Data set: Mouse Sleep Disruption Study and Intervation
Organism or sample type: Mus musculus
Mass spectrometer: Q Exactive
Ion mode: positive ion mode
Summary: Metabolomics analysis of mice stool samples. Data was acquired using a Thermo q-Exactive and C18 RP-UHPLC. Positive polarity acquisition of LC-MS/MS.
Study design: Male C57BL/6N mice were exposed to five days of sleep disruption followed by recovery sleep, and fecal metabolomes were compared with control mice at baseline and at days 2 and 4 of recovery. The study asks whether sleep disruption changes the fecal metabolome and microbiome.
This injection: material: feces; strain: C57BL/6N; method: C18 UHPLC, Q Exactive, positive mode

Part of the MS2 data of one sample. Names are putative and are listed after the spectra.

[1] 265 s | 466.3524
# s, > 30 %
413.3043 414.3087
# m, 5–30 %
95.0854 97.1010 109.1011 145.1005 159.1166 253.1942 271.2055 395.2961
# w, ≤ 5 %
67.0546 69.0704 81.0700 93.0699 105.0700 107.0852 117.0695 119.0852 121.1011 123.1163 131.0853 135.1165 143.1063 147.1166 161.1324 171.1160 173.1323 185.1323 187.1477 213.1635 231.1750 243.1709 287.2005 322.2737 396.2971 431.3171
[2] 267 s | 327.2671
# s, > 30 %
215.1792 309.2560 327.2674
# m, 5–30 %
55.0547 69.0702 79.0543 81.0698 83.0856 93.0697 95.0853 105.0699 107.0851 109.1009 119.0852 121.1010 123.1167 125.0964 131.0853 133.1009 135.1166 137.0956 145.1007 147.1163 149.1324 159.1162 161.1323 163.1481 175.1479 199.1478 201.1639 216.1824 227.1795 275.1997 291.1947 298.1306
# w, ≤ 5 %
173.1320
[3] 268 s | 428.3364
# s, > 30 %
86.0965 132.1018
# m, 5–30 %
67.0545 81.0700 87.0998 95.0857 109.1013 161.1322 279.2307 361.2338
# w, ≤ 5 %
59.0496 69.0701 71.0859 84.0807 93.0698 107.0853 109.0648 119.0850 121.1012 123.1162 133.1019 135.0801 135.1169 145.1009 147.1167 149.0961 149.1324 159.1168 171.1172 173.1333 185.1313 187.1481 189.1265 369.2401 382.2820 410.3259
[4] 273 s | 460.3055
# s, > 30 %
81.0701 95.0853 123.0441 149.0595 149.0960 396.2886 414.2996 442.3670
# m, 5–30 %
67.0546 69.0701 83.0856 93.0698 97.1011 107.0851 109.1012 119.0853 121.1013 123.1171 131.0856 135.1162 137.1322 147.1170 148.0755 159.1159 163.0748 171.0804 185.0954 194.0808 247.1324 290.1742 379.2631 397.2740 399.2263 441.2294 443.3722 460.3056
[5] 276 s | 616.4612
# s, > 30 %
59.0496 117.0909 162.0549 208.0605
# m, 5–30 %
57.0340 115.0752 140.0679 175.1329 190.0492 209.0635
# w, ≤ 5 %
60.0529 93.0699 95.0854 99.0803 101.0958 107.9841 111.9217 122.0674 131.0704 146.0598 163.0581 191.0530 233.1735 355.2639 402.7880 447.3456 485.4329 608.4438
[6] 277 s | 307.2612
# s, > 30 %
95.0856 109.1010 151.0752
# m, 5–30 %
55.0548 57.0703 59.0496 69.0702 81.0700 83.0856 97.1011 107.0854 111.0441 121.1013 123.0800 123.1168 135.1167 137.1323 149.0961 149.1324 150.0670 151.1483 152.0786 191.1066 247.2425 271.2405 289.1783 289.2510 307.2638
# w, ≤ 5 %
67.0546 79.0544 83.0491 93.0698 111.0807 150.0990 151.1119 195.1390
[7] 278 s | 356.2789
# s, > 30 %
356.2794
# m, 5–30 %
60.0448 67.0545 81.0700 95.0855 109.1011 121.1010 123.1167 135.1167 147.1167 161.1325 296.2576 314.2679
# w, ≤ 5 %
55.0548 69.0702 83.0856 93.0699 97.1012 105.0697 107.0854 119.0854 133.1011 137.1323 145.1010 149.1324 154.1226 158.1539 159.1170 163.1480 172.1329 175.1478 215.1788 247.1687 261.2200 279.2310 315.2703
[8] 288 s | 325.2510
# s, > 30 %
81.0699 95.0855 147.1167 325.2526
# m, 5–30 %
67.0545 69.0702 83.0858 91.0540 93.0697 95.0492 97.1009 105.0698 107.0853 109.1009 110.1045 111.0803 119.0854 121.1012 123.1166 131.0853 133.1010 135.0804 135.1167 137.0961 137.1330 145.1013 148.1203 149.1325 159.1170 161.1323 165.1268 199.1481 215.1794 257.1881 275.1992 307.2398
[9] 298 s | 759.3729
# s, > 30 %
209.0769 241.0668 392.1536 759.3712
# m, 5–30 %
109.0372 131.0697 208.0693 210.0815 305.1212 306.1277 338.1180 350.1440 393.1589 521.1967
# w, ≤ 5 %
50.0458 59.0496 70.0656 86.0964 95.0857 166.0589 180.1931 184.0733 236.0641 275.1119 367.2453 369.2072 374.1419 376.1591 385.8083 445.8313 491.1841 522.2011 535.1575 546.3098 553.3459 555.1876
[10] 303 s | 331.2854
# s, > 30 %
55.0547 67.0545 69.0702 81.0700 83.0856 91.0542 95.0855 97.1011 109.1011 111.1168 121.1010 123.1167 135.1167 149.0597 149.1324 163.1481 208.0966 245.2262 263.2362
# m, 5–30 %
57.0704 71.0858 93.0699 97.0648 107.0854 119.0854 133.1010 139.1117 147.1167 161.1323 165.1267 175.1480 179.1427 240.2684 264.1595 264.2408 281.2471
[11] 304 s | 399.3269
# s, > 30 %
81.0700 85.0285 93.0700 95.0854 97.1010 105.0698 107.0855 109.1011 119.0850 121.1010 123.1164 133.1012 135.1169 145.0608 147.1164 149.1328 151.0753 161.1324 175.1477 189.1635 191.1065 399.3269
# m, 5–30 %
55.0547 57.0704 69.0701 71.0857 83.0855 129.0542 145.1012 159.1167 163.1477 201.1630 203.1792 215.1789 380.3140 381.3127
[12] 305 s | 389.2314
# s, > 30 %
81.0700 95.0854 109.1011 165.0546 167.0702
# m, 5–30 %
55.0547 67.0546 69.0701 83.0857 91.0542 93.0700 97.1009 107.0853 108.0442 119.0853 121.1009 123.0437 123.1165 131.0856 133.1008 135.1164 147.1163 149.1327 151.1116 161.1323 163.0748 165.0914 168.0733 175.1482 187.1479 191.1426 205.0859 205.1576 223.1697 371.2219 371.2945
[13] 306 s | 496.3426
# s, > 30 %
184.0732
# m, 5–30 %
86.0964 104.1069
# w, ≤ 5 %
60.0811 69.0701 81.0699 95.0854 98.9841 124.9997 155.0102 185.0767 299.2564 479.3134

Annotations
1 (466.3524): Composition C27H48NO5+; not identified further. Likely class: Steroids and steroid derivatives.
Peaks: 81.0700: C6H9+; 95.0854: C7H11+; 97.1010: C7H13+; 107.0852: C8H11+; 109.1011: C8H13+; 145.1005: C11H13+; 159.1166: C12H15+; 253.1942: C19H25+; 395.2961: C27H39O2+ loss of H9NO3; 413.3043: C27H41O3+ loss of 2 H2O + NH3
2 (327.2671): Composition C23H35O+; not identified further. Likely class: Steroids and steroid derivatives.
Peaks: 55.0547: C4H7+; 69.0702: C5H9+; 79.0543: C6H7+; 81.0698: C6H9+; 83.0856: C6H11+; 93.0697: C7H9+; 95.0853: C7H11+; 105.0699: C8H9+; 107.0851: C8H11+; 109.1009: C8H13+; 119.0852: C9H11+; 121.1010: C9H13+; 123.1167: C9H15+; 125.0964: C8H13O+; 131.0853: C10H11+; 133.1009: C10H13+; 135.1166: C10H15+; 137.0956: C9H13O+; 145.1007: C11H13+; 147.1163: C11H15+; 149.1324: C11H17+; 159.1162: C12H15+; 161.1323: C12H17+; 163.1481: C12H19+; 173.1320: C13H17+; 175.1479: C13H19+; 199.1478: C15H19+; 201.1639: C15H21+; 215.1792: C16H23+; 227.1795: C17H23+; 309.2560: C23H33+ loss of H2O; 327.2674: precursor
3 (428.3364): C24H46NO5+; most likely C24H45NO5 as [M+H]+. No structure assigned. Likely class: Carboxylic acids and derivatives.
Peaks: 67.0545: C5H7+; 81.0700: C6H9+; 86.0965: C5H12N+; 95.0857: C7H11+; 109.1013: C8H13+; 123.1162: C9H15+; 132.1018: C6H14NO2+; 147.1167: C11H15+; 161.1322: C12H17+; 279.2307: C18H31O2+
4 (460.3055): Best ion formula, uncertain: C27H42NO5+.
Peaks: 67.0546: C5H7+; 69.0701: C5H9+; 81.0701: C6H9+; 83.0856: C6H11+; 93.0698: C7H9+; 95.0853: C7H11+; 97.1011: C7H13+; 107.0851: C8H11+; 109.1012: C8H13+; 119.0853: C9H11+; 121.1013: C9H13+; 123.0441: C7H7O2+; 123.1171: C9H15+; 131.0856: C10H11+; 135.1162: C10H15+; 137.1322: C10H17+; 147.1170: C11H15+; 148.0755: C9H10NO+; 149.0595: C9H9O2+; 149.0960: C10H13O+; 159.1159: C12H15+; 163.0748: C10H11O2+; 171.0804: C12H11O+; 185.0954: C13H13O+; 194.0808: C10H12NO3+; 247.1324: C15H19O3+; 290.1742: C17H24NO3+; 379.2631: C26H35O2+ loss of CH7NO3; 396.2886: C26H38NO2+ loss of CH2O2 + H2O; 397.2740: C26H37O3+ loss of CH5NO2; 414.2996: C26H40NO3+ loss of CH2O2; 460.3056: precursor
5 (616.4612): Composition C30H66NO11+; not identified further. Likely class: Organooxygen compounds. Estimated probability 0.97.
Peaks: 57.0340: C3H5O+; 59.0496: C3H7O+; 115.0752: C6H11O2+; 117.0909: C6H13O2+; 162.0549: C9H8NO2+; 175.1329: C9H19O3+; 190.0492: C10H8NO3+; 208.0605: C10H10NO4+; 233.1735: C12H25O4+
6 (307.2612): Composition C20H35O2+; not identified further. Estimated probability 1.00.
Peaks: 55.0548: C4H7+; 57.0703: C4H9+; 59.0496: C3H7O+; 67.0546: C5H7+; 69.0702: C5H9+; 79.0544: C6H7+; 81.0700: C6H9+; 83.0491: C5H7O+; 83.0856: C6H11+; 93.0698: C7H9+; 95.0856: C7H11+; 97.1011: C7H13+; 107.0854: C8H11+; 109.1010: C8H13+; 111.0441: C6H7O2+; 121.1013: C9H13+; 123.0800: C8H11O+; 123.1168: C9H15+; 135.1167: C10H15+; 137.1323: C10H17+; 149.0961: C10H13O+; 149.1324: C11H17+; 151.0752: C9H11O2+; 151.1483: C11H19+; 247.2425: C18H31+ loss of C2H4O2; 271.2405: C20H31+ loss of 2 H2O; 289.2510: C20H33O+ loss of H2O; 307.2638: precursor
7 (356.2789): Composition C20H38NO4+; not identified further.
Peaks: 55.0548: C4H7+; 60.0448: C2H6NO+; 67.0545: C5H7+; 69.0702: C5H9+; 81.0700: C6H9+; 83.0856: C6H11+; 93.0699: C7H9+; 95.0855: C7H11+; 97.1012: C7H13+; 105.0697: C8H9+; 107.0854: C8H11+; 109.1011: C8H13+; 119.0854: C9H11+; 121.1010: C9H13+; 123.1167: C9H15+; 133.1011: C10H13+; 135.1167: C10H15+; 137.1323: C10H17+; 145.1010: C11H13+; 147.1167: C11H15+; 149.1324: C11H17+; 154.1226: C9H16NO+; 158.1539: C9H20NO+; 159.1170: C12H15+; 161.1325: C12H17+; 163.1480: C12H19+; 172.1329: C9H18NO2+; 175.1478: C13H19+; 261.2200: C18H29O+ loss of C2H9NO3; 279.2310: C18H31O2+ loss of C2H7NO2; 296.2576: C18H34NO2+ loss of C2H4O2; 314.2679: C18H36NO3+ loss of C2H2O; 356.2794: precursor
8 (325.2510): Composition C23H33O+; not identified further. Estimated probability 0.99.
Peaks: 67.0545: C5H7+; 69.0702: C5H9+; 81.0699: C6H9+; 83.0858: C6H11+; 91.0540: C7H7+; 93.0697: C7H9+; 95.0492: C6H7O+; 95.0855: C7H11+; 97.1009: C7H13+; 105.0698: C8H9+; 107.0853: C8H11+; 109.1009: C8H13+; 111.0803: C7H11O+; 119.0854: C9H11+; 121.1012: C9H13+; 123.1166: C9H15+; 131.0853: C10H11+; 133.1010: C10H13+; 135.0804: C9H11O+; 135.1167: C10H15+; 137.0961: C9H13O+; 137.1330: C10H17+; 145.1013: C11H13+; 147.1167: C11H15+; 149.1325: C11H17+; 159.1170: C12H15+; 161.1323: C12H17+; 165.1268: C11H17O+; 199.1481: C15H19+; 215.1794: C16H23+; 325.2526: precursor
Structure candidates for C23H36O3 [M+H-2H2O]+, most likely first: CC(CCC(=O)O)C1CCC2C3CC=C4CC(O)CCC4C3CCC12C: 14%; none of these: 86%
9 (759.3729): No confident match or formula.
10 (331.2854): C19H39O4+; most likely C19H38O4 as [M+H]+. No structure assigned. Likely class: Fatty Acyls. Estimated probability 0.98.
Peaks: 55.0547: C4H7+; 57.0704: C4H9+; 67.0545: C5H7+; 69.0702: C5H9+; 71.0858: C5H11+; 81.0700: C6H9+; 83.0856: C6H11+; 91.0542: C7H7+; 93.0699: C7H9+; 95.0855: C7H11+; 97.0648: C6H9O+; 97.1011: C7H13+; 107.0854: C8H11+; 109.1011: C8H13+; 111.1168: C8H15+; 119.0854: C9H11+; 121.1010: C9H13+; 123.1167: C9H15+; 133.1010: C10H13+; 135.1167: C10H15+; 139.1117: C9H15O+; 147.1167: C11H15+; 149.1324: C11H17+; 161.1323: C12H17+; 163.1481: C12H19+; 165.1267: C11H17O+; 175.1480: C13H19+; 179.1427: C12H19O+; 245.2262: C18H29+ loss of CH10O4; 263.2362: C18H31O+ loss of CH8O3; 281.2471: C18H33O2+ loss of CH6O2
Structure candidates for C19H38O4 [M+H]+, most likely first: methyl 9,18-dihydroxyoctadecanoate, COC(=O)CCCCCCCC(O)CCCCCCCCCO: 14%; methyl 10,18-dihydroxyoctadecanoate, COC(=O)CCCCCCCCC(O)CCCCCCCCO: 13%; methyl 9,10-dihydroxyoctadecanoate, CCCCCCCCC(O)C(O)CCCCCCCC(=O)OC: 4%; none of these: 69%
11 (399.3269): Best ion formula, uncertain: C27H43O2+. Estimated probability 0.80.
Peaks: 55.0547: C4H7+; 57.0704: C4H9+; 69.0701: C5H9+; 71.0857: C5H11+; 81.0700: C6H9+; 83.0855: C6H11+; 85.0285: C4H5O2+; 93.0700: C7H9+; 95.0854: C7H11+; 97.1010: C7H13+; 105.0698: C8H9+; 107.0855: C8H11+; 109.1011: C8H13+; 119.0850: C9H11+; 121.1010: C9H13+; 123.1164: C9H15+; 133.1012: C10H13+; 135.1169: C10H15+; 145.1012: C11H13+; 147.1164: C11H15+; 149.1328: C11H17+; 151.0753: C9H11O2+; 159.1167: C12H15+; 161.1324: C12H17+; 163.1477: C12H19+; 175.1477: C13H19+; 189.1635: C14H21+; 191.1065: C12H15O2+; 201.1630: C15H21+; 203.1792: C15H23+; 215.1789: C16H23+; 399.3269: precursor
12 (389.2314): Composition C23H33O5+; not identified further.
Peaks: 55.0547: C4H7+; 67.0546: C5H7+; 69.0701: C5H9+; 81.0700: C6H9+; 83.0857: C6H11+; 91.0542: C7H7+; 93.0700: C7H9+; 95.0854: C7H11+; 97.1009: C7H13+; 107.0853: C8H11+; 109.1011: C8H13+; 119.0853: C9H11+; 121.1009: C9H13+; 123.0437: C7H7O2+; 123.1165: C9H15+; 131.0856: C10H11+; 133.1008: C10H13+; 135.1164: C10H15+; 147.1163: C11H15+; 149.1327: C11H17+; 151.1116: C10H15O+; 161.1323: C12H17+; 163.0748: C10H11O2+; 165.0546: C9H9O3+; 165.0914: C10H13O2+; 167.0702: C9H11O3+; 175.1482: C13H19+; 187.1479: C14H19+; 191.1426: C13H19O+; 205.0859: C12H13O3+; 205.1576: C14H21O+; 223.1697: C14H23O2+; 371.2219: C23H31O4+ loss of H2O
13 (496.3426): Composition C24H51NO7P+; not identified further. Likely class: Glycerophospholipids. Estimated probability 0.99.
Peaks: 86.0964: C5H12N+; 104.1069: C5H14NO+; 124.9997: C2H6O4P+; 184.0732: C5H15NO4P+
